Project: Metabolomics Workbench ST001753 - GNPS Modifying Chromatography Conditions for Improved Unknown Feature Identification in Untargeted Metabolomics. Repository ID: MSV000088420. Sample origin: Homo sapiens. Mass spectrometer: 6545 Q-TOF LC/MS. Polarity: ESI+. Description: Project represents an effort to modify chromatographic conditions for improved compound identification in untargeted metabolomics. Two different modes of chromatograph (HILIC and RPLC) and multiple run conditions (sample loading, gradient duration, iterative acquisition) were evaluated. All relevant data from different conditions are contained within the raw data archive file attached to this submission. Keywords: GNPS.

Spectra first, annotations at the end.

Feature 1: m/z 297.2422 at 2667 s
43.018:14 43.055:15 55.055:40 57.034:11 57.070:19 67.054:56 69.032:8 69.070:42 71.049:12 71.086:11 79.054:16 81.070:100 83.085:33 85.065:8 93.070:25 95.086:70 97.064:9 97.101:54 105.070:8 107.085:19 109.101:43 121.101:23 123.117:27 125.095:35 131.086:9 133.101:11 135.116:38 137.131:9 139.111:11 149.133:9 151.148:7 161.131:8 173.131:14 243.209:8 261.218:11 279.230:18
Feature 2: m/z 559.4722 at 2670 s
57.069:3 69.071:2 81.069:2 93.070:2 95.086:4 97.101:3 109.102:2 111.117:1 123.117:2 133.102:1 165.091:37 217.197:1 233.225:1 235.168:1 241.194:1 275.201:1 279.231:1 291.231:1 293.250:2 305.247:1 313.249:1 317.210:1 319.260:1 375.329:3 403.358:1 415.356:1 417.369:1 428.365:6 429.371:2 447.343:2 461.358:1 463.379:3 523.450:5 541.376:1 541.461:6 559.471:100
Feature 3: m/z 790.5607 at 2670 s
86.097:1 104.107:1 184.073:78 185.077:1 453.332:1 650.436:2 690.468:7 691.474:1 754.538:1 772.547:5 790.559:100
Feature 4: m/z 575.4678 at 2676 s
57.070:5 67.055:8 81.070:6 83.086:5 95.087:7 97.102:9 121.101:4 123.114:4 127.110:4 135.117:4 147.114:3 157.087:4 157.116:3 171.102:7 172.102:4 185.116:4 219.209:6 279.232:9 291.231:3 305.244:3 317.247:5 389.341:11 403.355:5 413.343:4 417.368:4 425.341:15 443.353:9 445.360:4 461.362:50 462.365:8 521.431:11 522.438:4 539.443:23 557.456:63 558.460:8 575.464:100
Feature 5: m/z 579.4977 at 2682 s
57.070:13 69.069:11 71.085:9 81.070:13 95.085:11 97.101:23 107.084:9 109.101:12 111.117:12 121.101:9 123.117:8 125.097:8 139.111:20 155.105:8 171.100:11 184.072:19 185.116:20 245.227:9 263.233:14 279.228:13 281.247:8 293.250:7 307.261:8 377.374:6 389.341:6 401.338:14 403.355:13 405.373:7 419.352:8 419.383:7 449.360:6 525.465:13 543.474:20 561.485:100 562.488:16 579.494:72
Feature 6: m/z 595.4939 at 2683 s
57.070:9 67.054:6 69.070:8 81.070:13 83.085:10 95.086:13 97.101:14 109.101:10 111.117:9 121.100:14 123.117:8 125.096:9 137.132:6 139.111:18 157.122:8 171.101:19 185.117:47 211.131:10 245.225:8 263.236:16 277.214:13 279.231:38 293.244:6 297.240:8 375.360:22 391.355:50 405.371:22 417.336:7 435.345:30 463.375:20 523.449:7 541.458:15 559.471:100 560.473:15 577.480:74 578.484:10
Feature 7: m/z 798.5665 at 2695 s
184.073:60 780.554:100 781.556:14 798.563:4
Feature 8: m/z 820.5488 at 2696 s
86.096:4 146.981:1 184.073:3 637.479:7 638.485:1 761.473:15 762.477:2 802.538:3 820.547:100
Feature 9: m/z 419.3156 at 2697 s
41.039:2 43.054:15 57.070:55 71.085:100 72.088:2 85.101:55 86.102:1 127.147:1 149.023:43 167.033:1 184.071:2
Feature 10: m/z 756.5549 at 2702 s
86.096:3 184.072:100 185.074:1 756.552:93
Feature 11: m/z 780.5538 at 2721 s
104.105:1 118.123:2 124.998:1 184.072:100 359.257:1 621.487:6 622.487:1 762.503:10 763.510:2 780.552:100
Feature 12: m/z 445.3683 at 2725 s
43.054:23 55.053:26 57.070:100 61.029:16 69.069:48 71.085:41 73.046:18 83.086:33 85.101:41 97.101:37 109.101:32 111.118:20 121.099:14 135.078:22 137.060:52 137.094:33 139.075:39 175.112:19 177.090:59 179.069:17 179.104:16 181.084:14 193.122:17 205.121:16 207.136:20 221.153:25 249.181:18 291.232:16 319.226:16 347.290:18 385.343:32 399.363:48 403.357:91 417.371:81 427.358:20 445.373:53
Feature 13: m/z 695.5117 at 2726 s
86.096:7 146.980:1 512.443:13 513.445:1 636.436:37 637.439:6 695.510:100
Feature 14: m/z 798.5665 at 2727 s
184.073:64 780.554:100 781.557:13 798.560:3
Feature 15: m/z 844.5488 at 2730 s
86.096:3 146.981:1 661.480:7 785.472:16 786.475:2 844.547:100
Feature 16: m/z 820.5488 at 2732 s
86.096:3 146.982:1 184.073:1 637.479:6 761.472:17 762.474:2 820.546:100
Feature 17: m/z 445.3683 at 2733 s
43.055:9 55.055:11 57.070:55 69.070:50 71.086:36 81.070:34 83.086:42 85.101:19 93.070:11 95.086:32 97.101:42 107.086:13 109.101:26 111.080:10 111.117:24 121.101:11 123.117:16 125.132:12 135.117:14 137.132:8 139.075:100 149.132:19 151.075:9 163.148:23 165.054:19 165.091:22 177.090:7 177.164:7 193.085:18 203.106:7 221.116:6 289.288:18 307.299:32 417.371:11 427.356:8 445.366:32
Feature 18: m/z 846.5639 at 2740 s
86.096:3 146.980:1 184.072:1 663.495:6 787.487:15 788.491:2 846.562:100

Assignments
1 (297.2422): Ion formula C18H33O3+; adduct and structure open.
Peaks: m/z 43.018 C2H3O+; m/z 43.055 C3H7+; m/z 55.055 C4H7+; m/z 57.034 C3H5O+; m/z 57.070 C4H9+; m/z 67.054 C5H7+; m/z 69.070 C5H9+; m/z 71.049 C4H7O+; m/z 71.086 C5H11+; m/z 79.054 C6H7+; m/z 81.070 C6H9+; m/z 83.085 C6H11+; m/z 85.065 C5H9O+; m/z 93.070 C7H9+; m/z 95.086 C7H11+; m/z 97.064 C6H9O+; m/z 97.101 C7H13+; m/z 105.070 C8H9+; m/z 107.085 C8H11+; m/z 109.101 C8H13+; m/z 121.101 C9H13+; m/z 123.117 C9H15+; m/z 125.095 C8H13O+; m/z 131.086 C10H11+; m/z 133.101 C10H13+; m/z 135.116 C10H15+; m/z 139.111 C9H15O+; m/z 149.133 C11H17+; m/z 151.148 C11H19+; m/z 161.131 C12H17+; m/z 279.230 C18H31O2+
2 (559.4722): Formula only (level 4): ion C36H63O4+; adduct uncertain.
Peaks: m/z 57.069 C4H9+; m/z 81.069 C6H9+; m/z 93.070 C7H9+; m/z 95.086 C7H11+; m/z 97.101 C7H13+; m/z 109.102 C8H13+; m/z 123.117 C9H15+; m/z 165.091 C10H13O2+; m/z 428.365 C29H48O2+•; m/z 463.379 C29H51O4+; m/z 523.450 C36H59O2+; m/z 541.461 C36H61O3+; m/z 559.471 precursor
3 (790.5607): Likely formula C42H80NO10P ([M+H]+, ion C42H81NO10P+). Estimated probability 0.92.
Peaks: m/z 184.073 C5H15NO4P+; m/z 690.468 C36H69NO9P+; m/z 772.547 C42H79NO9P+; m/z 790.559 precursor
4 (575.4678): Ion formula C36H63O5+; adduct and structure open.
Peaks: m/z 57.070 C4H9+; m/z 81.070 C6H9+; m/z 83.086 C6H11+; m/z 121.101 C9H13+; m/z 135.117 C10H15+; m/z 171.102 C9H15O3+; m/z 279.232 C18H31O2+; m/z 291.231 C19H31O2+; m/z 317.247 C21H33O2+; m/z 389.341 C26H45O2+; m/z 403.355 C27H47O2+; m/z 443.353 C29H47O3+; m/z 461.362 C29H49O4+; m/z 539.443 C36H59O3+; m/z 557.456 C36H61O4+; m/z 575.464 precursor
5 (579.4977): Tentative composition C36H67O5+. Estimated probability 0.79.
Peaks: m/z 57.070 C4H9+; m/z 69.069 C5H9+; m/z 71.085 C5H11+; m/z 81.070 C6H9+; m/z 95.085 C7H11+; m/z 97.101 C7H13+; m/z 109.101 C8H13+; m/z 111.117 C8H15+; m/z 121.101 C9H13+; m/z 123.117 C9H15+; m/z 125.097 C8H13O+; m/z 139.111 C9H15O+; m/z 171.100 C9H15O3+; m/z 184.072 C9H12O4+•; m/z 245.227 C18H29+; m/z 281.247 C18H33O2+; m/z 307.261 C20H35O2+; m/z 389.341 C26H45O2+; m/z 403.355 C27H47O2+; m/z 405.373 C27H49O2+; m/z 419.352 C27H47O3+; m/z 449.360 C28H49O4+; m/z 525.465 C36H61O2+; m/z 543.474 C36H63O3+; m/z 561.485 C36H65O4+; m/z 579.494 precursor
6 (595.4939): Tentative composition C36H67O6+.
Peaks: m/z 57.070 C4H9+; m/z 67.054 C5H7+; m/z 69.070 C5H9+; m/z 81.070 C6H9+; m/z 83.085 C6H11+; m/z 95.086 C7H11+; m/z 97.101 C7H13+; m/z 109.101 C8H13+; m/z 111.117 C8H15+; m/z 121.100 C9H13+; m/z 123.117 C9H15+; m/z 125.096 C8H13O+; m/z 137.132 C10H17+; m/z 139.111 C9H15O+; m/z 157.122 C9H17O2+; m/z 171.101 C9H15O3+; m/z 185.117 C10H17O3+; m/z 245.225 C18H29+; m/z 263.236 C18H31O+; m/z 277.214 C18H29O2+; m/z 279.231 C18H31O2+; m/z 297.240 C18H33O3+; m/z 375.360 C26H47O+; m/z 391.355 C26H47O2+; m/z 405.371 C27H49O2+; m/z 435.345 C27H47O4+; m/z 463.375 C29H51O4+; m/z 523.449 C36H59O2+; m/z 541.458 C36H61O3+; m/z 559.471 C36H63O4+; m/z 577.480 C36H65O5+
7 (798.5665): [M+H]+ of PC 36:4;O, C44H80NO9P. Estimated probability 0.92.
Peaks: m/z 184.073 C5H15NO4P+; m/z 780.554 C44H79NO8P+; m/z 798.563 precursor
8 (820.5488): Likely formula C44H80NO9P ([M+Na]+, ion C44H80NNaO9P+). Likely class: Glycerophospholipids.
Peaks: m/z 86.096 C5H12N+; m/z 146.981 C2H5NaO4P+; m/z 761.473 C41H71NaO9P+; m/z 820.547 precursor
9 (419.3156): C26H42O4, seen as [M+H]+. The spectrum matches Bis(3,5,5-trimethylhexyl) phthalate, CC(CCOC(=O)c1ccccc1C(=O)OCCC(C)CC(C)(C)C)CC(C)(C)C (MSI level 2). Could also be Maxacalcitol (C=C1C(=CC=C2CCCC3(C)C2CCC3C(C)OCCC(C)(C)O)CC(O)CC1O).
Peaks: m/z 43.054 C3H7+; m/z 57.070 C4H9+; m/z 71.085 C5H11+; m/z 85.101 C6H13+; m/z 127.147 C9H19+; m/z 149.023 C8H5O3+; m/z 167.033 C8H7O4+
10 (756.5549): Likely formula C42H78NO8P ([M+H]+, ion C42H79NO8P+). Estimated probability 0.95.
Peaks: m/z 184.072 C5H15NO4P+; m/z 756.552 precursor
11 (780.5538): PC 36:5, C44H78NO8P, [M+H]+; phosphatidylcholine by its class-specific fragments.
Peaks: m/z 184.072 C5H15NO4P+; m/z 780.552 precursor
12 (445.3683): Unassigned.
13 (695.5117): Likely formula C37H73N2O6P ([M+Na]+, ion C37H73N2NaO6P+). Likely class: Sphingolipids. Estimated probability 0.97.
Peaks: m/z 86.096 C5H12N+; m/z 636.436 C34H64NNaO6P+; m/z 695.510 precursor
14 (798.5665): [M+H]+ of PC 36:4;O, C44H80NO9P. Estimated probability 0.92.
Peaks: m/z 184.073 C5H15NO4P+; m/z 780.554 C44H79NO8P+; m/z 798.560 precursor
15 (844.5488): [M+Na]+ of PC 38:6;O, C46H80NO9P.
Peaks: m/z 86.096 C5H12N+; m/z 785.472 C43H71NaO9P+; m/z 844.547 precursor
16 (820.5488): Likely formula C44H80NO9P ([M+Na]+, ion C44H80NNaO9P+). Estimated probability 0.94.
Peaks: m/z 86.096 C5H12N+; m/z 761.472 C41H71NaO9P+; m/z 820.546 precursor
17 (445.3683): Ion formula C29H49O3+; adduct and structure open. Estimated probability 0.98.
Peaks: m/z 43.055 C3H7+; m/z 55.055 C4H7+; m/z 57.070 C4H9+; m/z 69.070 C5H9+; m/z 71.086 C5H11+; m/z 81.070 C6H9+; m/z 83.086 C6H11+; m/z 85.101 C6H13+; m/z 93.070 C7H9+; m/z 95.086 C7H11+; m/z 97.101 C7H13+; m/z 107.086 C8H11+; m/z 109.101 C8H13+; m/z 111.080 C7H11O+; m/z 111.117 C8H15+; m/z 121.101 C9H13+; m/z 123.117 C9H15+; m/z 125.132 C9H17+; m/z 135.117 C10H15+; m/z 137.132 C10H17+; m/z 139.075 C8H11O2+; m/z 149.132 C11H17+; m/z 151.075 C9H11O2+; m/z 163.148 C12H19+; m/z 165.054 C9H9O3+; m/z 165.091 C10H13O2+; m/z 177.090 C11H13O2+; m/z 177.164 C13H21+; m/z 193.085 C11H13O3+; m/z 203.106 C13H15O2+; m/z 221.116 C13H17O3+; m/z 289.288 C21H37+; m/z 307.299 C21H39O+; m/z 417.371 C28H49O2+; m/z 427.356 C29H47O2+; m/z 445.366 precursor
18 (846.5639): [M+Na]+ of PC 38:5;O, C46H82NO9P.
Peaks: m/z 86.096 C5H12N+; m/z 787.487 C43H73NaO9P+; m/z 846.562 precursor
